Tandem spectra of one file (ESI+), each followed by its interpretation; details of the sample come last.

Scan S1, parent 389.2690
High	237.1483 [C14H21O3+] 219.1382 [C14H19O2+] 179.1433 [C12H19O+] 177.1274 [C12H17O+] 161.0963 [C11H13O+] 83.0494 [C5H7O+]
Mid	389.2682 [C24H37O4+ (precursor)] 371.2584 [C24H35O3+ (loss of H2O)] 357.1193 353.2480 [C24H33O2+ (loss of 2 H2O)] 217.1588 [C15H21O+] 201.1276 [C14H17O+] 199.1483 [C15H19+] 175.1123 [C12H15O+] 173.1324 [C13H17+] 161.1328 [C12H17+] 159.1172 [C12H15+] 137.0963 [C9H13O+] 135.1170 [C10H15+] 135.0805 [C9H11O+] 119.0855 [C9H11+] 107.0856 [C8H11+]
Composition C24H37O4+; not identified further. Confidence 0.99. Retention 165 s.

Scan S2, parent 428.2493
High	145.0497 [C6H9O4+] 133.0496 [C5H9O4+] 127.0391 [C6H7O3+] 115.0391 [C5H7O3+] 97.0285 [C5H5O2+] 85.0286 [C4H5O2+]
Mid	393.1364 375.1271 259.0808 241.0711 205.1056 187.0948 163.0604 [C6H11O5+] 145.0842 109.0284 [C6H5O2+] 99.0440 [C5H7O2+]
Low	253.1038 204.1023 [C12H14NO2+] 186.0918 [C12H12NO+] 144.0813 91.0391 81.0339
C18H38NO10+; most likely C18H34O10 as [M+NH4]+. No structure assigned. Likely class: Fatty Acyls. Confidence 0.98. Retention 165 s.

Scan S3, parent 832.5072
High	455.3524 [C30H47O3+] 437.3417 [C30H45O2+]
Mid	473.3630 [C30H49O4+] 419.3309 [C30H43O+] 395.3294 175.1486 [C13H19+] 159.1169 [C12H15+] 127.1119 [C8H15O+]
Low	217.1944 203.1794 203.1429 189.1640 173.1321 161.1327 143.1069 133.1015 85.0288
C42H74NO15+; most likely C42H70O15 as [M+NH4]+. No structure assigned. Likely class: Steroids and steroid derivatives. Confidence 0.95. Retention 170 s.

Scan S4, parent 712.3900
High	497.2909 479.2786 401.2327 [C24H33O5+] 323.2013 [C22H27O2+]
Mid	383.2197 341.2104 [C22H29O3+] 325.1808 [C21H25O3+] 305.1911 [C22H25O+] 203.1430 [C14H19O+] 197.1324 [C15H17+] 189.1276 [C13H17O+] 173.0963 [C12H13O+] 171.1173 [C13H15+] 163.1117 [C11H15O+] 161.0963 [C11H13O+] 149.0967 [C10H13O+] 145.1016 [C11H13+] 135.0805 [C9H11O+] 119.0856 [C9H11+] 113.0598 [C6H9O2+] 93.0701 [C7H9+] 83.0494 [C5H7O+]
C36H58NO13+; most likely C36H54O13 as [M+NH4]+. No structure assigned. Likely class: Steroids and steroid derivatives. Confidence 0.94. Retention 170 s.

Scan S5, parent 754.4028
High	497.2902 [C30H41O6+] 479.2794 461.2687 187.1114 [C13H15O+] 159.1173 [C12H15+] 111.0805 [C7H11O+] 97.0649 [C6H9O+] 95.0491 [C6H7O+]
Mid	515.3004 [C30H43O7+] 257.1542 229.1591 215.1085 165.0913 [C10H13O2+] 163.1120 [C11H15O+] 161.0966 [C11H13O+] 145.1009 [C11H13+] 137.0962 [C9H13O+] 135.1167 135.0803 [C9H11O+] 123.0805 [C8H11O+] 109.1013 [C8H13+] 107.0855 [C8H11+]
Level 3: related to the [M+NH4]+ ion of a known compound, CC(=O)OC(C)(C)C=CC(=O)C(C)(O)C1C(O)CC2(C)C3CC=C4C(C=C(OC5OC(CO)C(O)C(O)C5O)C(=O)C4(C)C)C3(C)C(=O)CC12C, with +H2O (+18.0106 Da). Ion formula C38H60NO14+. The formula is firmer than the structure. Retention 171 s.

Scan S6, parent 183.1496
High	156.1386 [C9H18NO+ (loss of HCN)] 113.9638
Mid	183.1495 [C10H19N2O+ (precursor)] 159.9693 141.9586 131.9744 100.0758 [C5H10NO+ (loss of C5H9N)] 85.0649 [C5H9O+ (loss of C5H10N2)] 81.0702 [C6H9+]
Low	148.9771 95.0857 [C7H11+ (loss of C3H8N2O)] 90.9477
C10H19N2O+; most likely C10H18N2O as [M+H]+. No structure assigned. Confidence 0.92. Retention 173 s.

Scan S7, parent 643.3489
High	625.3380 [C36H49O9+ (loss of H2O)] 463.2834 [C30H39O4+] 325.2157 187.1118 [C13H15O+] 177.1274 [C12H17O+] 175.1121 [C12H15O+] 171.1173 [C13H15+] 161.0962 [C11H13O+] 159.1174 [C12H15+] 149.0965 [C10H13O+] 145.1014 [C11H13+] 137.0964 [C9H13O+] 135.0804 [C9H11O+] 133.1014 [C10H13+] 123.0804 [C8H11O+] 119.0856 [C9H11+] 111.0805 [C7H11O+] 109.1012 [C8H13+] 107.0857 [C8H11+] 97.0649 [C6H9O+] 95.0492 [C6H7O+] 93.0701 [C7H9+]
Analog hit: 3-Epi-Isocucurbitacin D | CC(C)(O)C=CC(=O)C(C)(O)C1C(O)CC2(C)C3CC=C4C(CC(=O)C(O)C4(C)C)C3(C)C(=O)CC12C | [M+H-2H2O]+ | delta +162.0528 | +C6H10O5. Ion formula C36H51O10+. The scaffold is a hypothesis. Retention 174 s.

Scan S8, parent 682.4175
High	529.2792 493.2588 385.2378 [C24H33O4+] 367.2272 [C24H31O3+] 349.2171 [C24H29O2+] 343.2276 [C22H31O3+] 339.2327 [C23H31O2+] 325.2165 [C22H29O2+] 307.2053 [C22H27O+] 219.1383 [C14H19O2+] 189.1277 [C13H17O+] 151.1118 [C10H15O+] 149.0963 [C10H13O+] 137.0961 [C9H13O+] 135.0805 [C9H11O+] 109.1012 [C8H13+] 83.0857 [C6H11+]
Mid	467.3170 463.2481 403.2487 [C24H35O5+] 187.1118 [C13H15O+] 107.0856 [C8H11+]
C36H60NO11+; most likely C36H56O11 as [M+NH4]+. No structure assigned. Likely class: Steroids and steroid derivatives. Confidence 0.96. Retention 174 s.

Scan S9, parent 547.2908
High	481.2594 [C29H37O6+ (loss of CH6O3)] 385.2379 [C24H33O4+] 219.1386 [C14H19O2+] 161.0964 [C11H13O+] 149.0964 [C10H13O+] 135.0805 [C9H11O+] 83.0493 [C5H7O+]
Mid	367.2274 [C24H31O3+] 349.2165 [C24H29O2+] 325.2176 [C22H29O2+] 307.2048 [C22H27O+] 237.1478 [C14H21O3+] 203.1432 [C14H19O+] 175.1119 [C12H15O+] 159.1167 [C12H15+] 137.0962 [C9H13O+] 133.1012 [C10H13+] 127.0392 [C6H7O3+] 121.1012 119.0857 [C9H11+] 107.0858 [C8H11+] 97.0287 [C5H5O2+]
Composition C30H43O9+; not identified further. Confidence 0.97. Retention 175 s.

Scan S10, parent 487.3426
High	469.3311 [C30H45O4+ (loss of H2O)] 451.3216 [C30H43O3+ (loss of 2 H2O)] 433.3107 [C30H41O2+ (loss of 3 H2O)] 383.2593 [C25H35O3+] 335.2211 [C20H31O4+] 317.2109 [C20H29O3+] 309.2197 299.1987 179.1434 [C12H19O+] 177.1274 [C12H17O+] 175.1483 [C13H19+] 175.1121 [C12H15O+] 173.1329 [C13H17+] 161.1328 [C12H17+] 159.1171 [C12H15+] 147.1168 [C11H15+] 133.1011 [C10H13+] 131.0854 [C10H11+] 119.0853 [C9H11+] 107.0857 [C8H11+] 95.0856 [C7H11+] 93.0701 [C7H9+]
Composition C30H47O5+; not identified further. Confidence 1.00. Retention 176 s.

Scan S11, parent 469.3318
High	469.3318 [C30H45O4+ (precursor)] 451.3182 433.3107 [C30H41O2+ (loss of 2 H2O)] 383.2588 [C25H35O3+ (loss of C5H10O)] 327.2328 [C22H31O2+] 309.2215 [C22H29O+] 189.1638 [C14H21+] 184.0733 [C9H12O4+•] 175.1485 [C13H19+] 173.1327 [C13H17+] 161.1319 [C12H17+] 147.1168 [C11H15+] 145.1012 [C11H13+] 135.0802 [C9H11O+] 131.0856 [C10H11+] 119.0857 [C9H11+] 109.1013 [C8H13+] 107.0856 [C8H11+] 105.0701 [C8H9+] 99.0803 [C6H11O+] 95.0857 [C7H11+] 81.0701 [C6H9+]
Composition C30H45O4+; not identified further. Confidence 1.00. May be an in-source fragment of S10. Retention 177 s.

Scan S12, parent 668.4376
High	389.2691 [C24H37O4+] 371.2585 [C24H35O3+] 353.2480 [C24H33O2+] 335.2369 [C24H31O+] 219.1381 [C14H19O2+] 179.1432 [C12H19O+] 173.1327 [C13H17+] 109.1013 [C8H13+] 83.0857 [C6H11+]
Mid	325.2520 [C23H33O+] 295.2052 [C21H27O+] 255.1748 [C18H23O+] 237.1456 175.1480 [C13H19+] 159.1172 [C12H15+] 151.1120 [C10H15O+] 137.0962 [C9H13O+] 135.1167 [C10H15+] 107.0856 [C8H11+] 99.0805 [C6H11O+] 95.0856 [C7H11+] 83.0494 [C5H7O+]
C36H62NO10+; most likely C36H58O10 as [M+NH4]+. No structure assigned. Likely class: Steroids and steroid derivatives. Confidence 0.90. Retention 181 s.

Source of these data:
Organism or sample type: Cucumis melo
Acquired on: Q Exactive
Sample: treatment: uninoculated control; material: root, start section; time: 5 days
Study: bacterized roots
